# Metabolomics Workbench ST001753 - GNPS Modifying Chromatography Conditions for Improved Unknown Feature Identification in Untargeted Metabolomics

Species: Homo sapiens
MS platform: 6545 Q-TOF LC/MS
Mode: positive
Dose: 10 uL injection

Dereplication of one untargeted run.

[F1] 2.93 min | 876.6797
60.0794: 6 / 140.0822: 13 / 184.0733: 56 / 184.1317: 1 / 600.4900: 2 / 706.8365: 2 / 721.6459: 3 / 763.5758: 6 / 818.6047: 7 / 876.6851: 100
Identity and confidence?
ether phosphatidylcholine; PC O-44:6; C52H94NO7P; [M+H]+.
Annotated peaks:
- 184.0733 = C5H15NO4P+
- 763.5758 = C49H80O4P+
- 818.6047 = C48H85NO7P+ (loss of C4H10)
- 876.6851 = C52H95NO7P+ (precursor)

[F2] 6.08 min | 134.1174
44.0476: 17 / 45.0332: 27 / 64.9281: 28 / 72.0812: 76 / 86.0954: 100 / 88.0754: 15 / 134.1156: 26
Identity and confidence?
The ion is C6H16NO2+. Confidence 1.00.
Annotated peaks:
- 45.0332 = C2H5O+ (loss of C4H11NO)
- 72.0812 = C4H10N+ (loss of C2H6O2)
- 86.0954 = C5H12N+ (loss of CH4O2)
- 88.0754 = C4H10NO+ (loss of C2H6O)

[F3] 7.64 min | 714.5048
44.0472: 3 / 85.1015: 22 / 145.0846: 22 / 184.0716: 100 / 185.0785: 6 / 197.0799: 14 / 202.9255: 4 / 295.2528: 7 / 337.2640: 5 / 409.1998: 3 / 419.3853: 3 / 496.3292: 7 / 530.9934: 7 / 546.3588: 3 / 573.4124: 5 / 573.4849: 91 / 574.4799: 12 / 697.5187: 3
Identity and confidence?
The ion is C39H73NO8P+. Confidence 1.00.
Annotated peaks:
- 85.1015 = C6H13+
- 145.0846 = C7H13O3+
- 184.0716 = C9H12O4+•
- 197.0799 = C10H13O4+
- 573.4849 = C37H65O4+
- 574.4799 = C36H64NO4+

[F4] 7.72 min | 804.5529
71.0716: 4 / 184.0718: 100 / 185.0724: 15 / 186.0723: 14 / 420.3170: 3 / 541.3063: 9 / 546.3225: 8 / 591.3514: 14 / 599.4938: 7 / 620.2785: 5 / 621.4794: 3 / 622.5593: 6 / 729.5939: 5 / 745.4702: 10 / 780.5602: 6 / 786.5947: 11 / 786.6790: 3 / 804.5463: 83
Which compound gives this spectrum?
Fragments are those of a phosphatidylcholine. Mass fits PC 38:7, C46H78NO8P, as [M+H]+.
Annotated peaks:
- 184.0718 = C5H15NO4P+
- 546.3225 = C27H49NO8P+
- 804.5463 = C46H79NO8P+ (precursor)

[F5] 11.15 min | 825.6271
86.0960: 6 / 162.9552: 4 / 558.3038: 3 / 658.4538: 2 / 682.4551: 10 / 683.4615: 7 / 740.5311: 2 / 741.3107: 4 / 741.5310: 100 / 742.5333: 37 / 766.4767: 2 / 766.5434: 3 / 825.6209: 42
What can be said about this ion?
Unknown.
